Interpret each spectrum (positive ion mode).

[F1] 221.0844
vs, above 70% of base peak:
87.0447 [C4H7O2+]
s, 30-70%:
221.0842 [precursor]
m, 10-30%:
99.0446 [C5H7O2+], 127.0393 [C6H7O3+ (loss of C3H10OS)], 129.0743 [C7H13S+ (loss of C2H4O4)], 159.0653 [C7H11O4+ (loss of C2H6S)], 171.0849
w, below 10%:
83.0498 [C5H7O+], 95.0133 [C5H3O2+], 111.0444 [C6H7O2+], 112.0478, 128.0710, 189.0950, 203.1181
ID: Ion formula C9H17O4S+; adduct and structure open. (p = 0.94). RT 1.1 min.

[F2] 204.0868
vs, above 70% of base peak:
138.0551 [C7H8NO2+ (loss of CH6O3)], 145.0497 [C6H9O4+ (loss of C2H5NO)]
s, 30-70%:
126.0553 [C6H8NO2+ (loss of C2H6O3)], 144.0657 [C6H10NO3+ (loss of C2H4O2)]
m, 10-30%:
84.0450 [C4H6NO+], 85.0290 [C4H5O2+], 96.0449 [C5H6NO+], 98.0606 [C5H8NO+]
w, below 10%:
97.0290 [C5H5O2+], 99.0446 [C5H7O2+], 127.0393 [C6H7O3+ (loss of C2H7NO2)], 168.0656 [C8H10NO3+ (loss of 2 H2O)], 186.0770 [C8H12NO4+ (loss of H2O)], 204.0836
ID: Ion formula C8H14NO5+; adduct and structure open. Possibly formed in the source. (p = 1.00). RT 0.7 min.

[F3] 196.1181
vs, above 70% of base peak:
87.0447 [C4H7O2+]
m, 10-30%:
75.0448 [C3H7O2+], 85.0291 [C4H5O2+], 101.0602 [C5H9O2+ (loss of C2H9NO3)], 115.0394 [C5H7O3+ (loss of C2H11NO2)], 129.0548 [C6H9O3+ (loss of CH9NO2)], 147.0653 [C6H11O4+ (loss of CH7NO)]
w, below 10%:
97.0289 [C5H5O2+ (loss of C2H13NO3)], 99.0446 [C5H7O2+ (loss of C2H11NO3)], 111.0443, 136.0760, 164.0563, 166.0727, 178.0852
ID: Ion formula C7H18NO5+; adduct and structure open. Likely class: Organooxygen compounds. (p = 1.00). RT 1.0 min.

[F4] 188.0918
vs, above 70% of base peak:
84.0451 [C4H6NO+], 85.0291 [C4H5O2+], 111.0445 [C6H7O2+ (loss of C2H7NO2)], 128.0709 [C6H10NO2+ (loss of C2H4O2)]
s, 30-70%:
83.0498 [C5H7O+]
m, 10-30%:
86.0607 [C4H8NO+], 110.0605 [C6H8NO+ (loss of C2H6O3)], 126.0553 [C6H8NO2+ (loss of C2H6O2)], 129.0549 [C6H9O3+ (loss of C2H5NO)], 146.0813 [C6H12NO3+ (loss of C2H2O)], 170.0814 [C8H12NO3+ (loss of H2O)], 188.0925 [precursor]
w, below 10%:
82.0658 [C5H8N+], 152.0708 [C8H10NO2+ (loss of 2 H2O)]
ID: Ion formula C8H14NO4+; adduct and structure open. Likely class: Organooxygen compounds. Possibly formed in the source. (p = 1.00). RT 0.9 min.

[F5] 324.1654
vs, above 70% of base peak:
130.0865 [C6H12NO2+], 292.1392 [C12H22NO7+ (loss of CH4O)]
s, 30-70%:
146.0814 [C6H12NO3+], 274.1287 [C12H20NO6+ (loss of CH6O2)], 324.1672 [precursor]
m, 10-30%:
87.0447 [C4H7O2+], 98.0606 [C5H8NO+], 116.0710 [C5H10NO2+], 160.0971 [C7H14NO3+]
w, below 10%:
84.0451 [C4H6NO+], 94.0657 [C6H8N+], 128.0708 [C6H10NO2+], 190.1074 [C8H16NO4+], 256.1187 [C12H18NO5+ (loss of CH8O3)]
ID: Ion formula C13H26NO8+; adduct and structure open. Likely class: Organooxygen compounds. (p = 1.00). RT 0.9 min.

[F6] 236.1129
vs, above 70% of base peak:
138.0551 [C7H8NO2+ (loss of C2H10O4)]
m, 10-30%:
126.0552 [C6H8NO2+], 144.0657 [C6H10NO3+ (loss of C3H8O3)], 168.0656 [C8H10NO3+ (loss of CH8O3)], 186.0763 [C8H12NO4+ (loss of CH6O2)], 204.0868 [C8H14NO5+ HexNAc oxonium]
w, below 10%:
84.0450 [C4H6NO+], 96.0449 [C5H6NO+], 97.0290, 98.0606, 109.0289
ID: [M+H]+ of Methyl 2-acetamido-2-deoxy-beta-D-glucopyranoside (C9H17NO6); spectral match. COC1OC(CO)C(O)C(O)C1NC(C)=O. (Organic oxygen compounds / Organooxygen compounds). RT 0.9 min.

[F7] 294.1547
vs, above 70% of base peak:
244.1181 [C11H18NO5+ (loss of CH6O2)], 262.1287 [C11H20NO6+ (loss of CH4O)]
s, 30-70%:
128.0709 [C6H10NO2+]
m, 10-30%:
83.0498 [C5H7O+], 84.0450 [C4H6NO+], 110.0605 [C6H8NO+], 111.0446 [C6H7O2+], 134.0603 [C8H8NO+], 134.0814 [C5H12NO3+], 144.0656 [C6H10NO3+], 146.0813 [C6H12NO3+], 160.0967 [C7H14NO3+], 212.0919 [C10H14NO4+ (loss of C2H10O3)], 226.1077 [C11H16NO4+ (loss of CH8O3)]
ID: Ion C12H24NO7+, likely [M+H]+ of C12H23NO7; structure open. Likely class: Organooxygen compounds. (p = 0.97). RT 1.1 min.

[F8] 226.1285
vs, above 70% of base peak:
85.0291 [C4H5O2+], 127.0393 [C6H7O3+ (loss of C2H13NO3)], 145.0497 [C6H9O4+ (loss of C2H11NO2)], 177.0760 [C7H13O5+ (loss of CH7NO)]
s, 30-70%:
99.0446 [C5H7O2+], 159.0654 [C7H11O4+ (loss of CH9NO2)]
m, 10-30%:
87.0447 [C4H7O2+], 97.0290 [C5H5O2+], 109.0289 [C6H5O2+], 113.0601 [C6H9O2+], 129.0549 [C6H9O3+ (loss of C2H11NO3)], 141.0548 [C7H9O3+ (loss of CH11NO3)]
w, below 10%:
75.0448 [C3H7O2+], 81.0342 [C5H5O+]
ID: Ion C8H20NO6+, likely [M+NH4]+ of C8H16O6; structure open. Likely class: Organooxygen compounds. (p = 1.00). RT 1.0 min.

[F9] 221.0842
vs, above 70% of base peak:
87.0447 [C4H7O2+]
s, 30-70%:
221.0842 [precursor]
m, 10-30%:
159.0653 [C7H11O4+ (loss of C2H6S)]
w, below 10%:
75.0270, 99.0446, 101.0237, 119.0341, 127.0393 [C6H7O3+ (loss of C3H10OS)], 203.1183
ID: Tentative composition C9H17O4S+. (p = 0.77). RT 0.7 min.

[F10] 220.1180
vs, above 70% of base peak:
111.0445 [C6H7O2+], 128.0709 [C6H10NO2+ (loss of C3H8O3)], 170.0813 [C8H12NO3+ (loss of CH6O2)]
s, 30-70%:
83.0498 [C5H7O+], 85.0291 [C4H5O2+], 146.0813 [C6H12NO3+ (loss of C3H6O2)], 188.0919 [C8H14NO4+ (loss of CH4O)]
m, 10-30%:
84.0451 [C4H6NO+], 86.0607 [C4H8NO+], 110.0605 [C6H8NO+], 126.0553 [C6H8NO2+ (loss of C3H10O3)], 129.0549 [C6H9O3+ (loss of C3H9NO2)], 152.0707 [C8H10NO2+ (loss of CH8O3)]
w, below 10%:
82.0658 [C5H8N+]
ID: Ion C9H18NO5+, likely [M+H]+ of C9H17NO5; structure open. (p = 0.99). RT 1.0 min.

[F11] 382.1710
vs, above 70% of base peak:
138.0551 [C7H8NO2+]
s, 30-70%:
126.0552 [C6H8NO2+], 144.0657 [C6H10NO3+], 186.0762 [C8H12NO4+], 204.0868 [C8H14NO5+]
m, 10-30%:
168.0656 [C8H10NO3+]
w, below 10%:
83.0497, 84.0450 [C4H6NO+], 96.0449 [C5H6NO+], 97.0289 [C5H5O2+], 98.0605 [C5H8NO+], 109.0287, 111.0444, 127.0392
ID: Ion C15H28NO10+, likely [M+H]+ of C15H27NO10; structure open. Likely class: Organooxygen compounds. (p = 0.99). RT 1.1 min.

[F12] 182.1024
vs, above 70% of base peak:
133.0498 [C5H9O4+ (loss of CH7NO)]
s, 30-70%:
115.0393 [C5H7O3+ (loss of CH9NO2)]
m, 10-30%:
85.0290 [C4H5O2+ (loss of C2H11NO3)], 97.0289 [C5H5O2+ (loss of CH11NO3)]
w, below 10%:
87.0447 [C4H7O2+ (loss of C2H9NO3)], 103.0394, 132.0658, 136.0758, 137.0459, 159.0132, 182.1027 [precursor]
ID: Ion C6H16NO5+, likely [M+NH4]+ of C6H12O5; structure open. (p = 0.98). RT 0.8 min.
Candidates for C6H12O5 [M+NH4]+, with the chance of each: Methyl alpha-arabinofuranoside, COC1OC(CO)C(O)C1O 0.23; COC1OCC(O)C(O)C1O 0.21; 2-(hydroxymethyl)-2-methoxyoxolane-3,4-diol, COC1(CO)OCC(O)C1O 0.03; 4-(hydroxymethyl)-2-methoxyoxolane-3,4-diol, COC1OCC(O)(CO)C1O (in silico) 0.03; something else 0.50

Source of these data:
Source given for the study: environmental samples
Mass spectrometer: Q Exactive
Preparation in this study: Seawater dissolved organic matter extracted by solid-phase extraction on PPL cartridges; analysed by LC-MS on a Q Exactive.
Extract: solid-phase extraction, PPL cartridge
Setting: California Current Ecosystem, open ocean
Material: seawater dissolved organic matter
Study: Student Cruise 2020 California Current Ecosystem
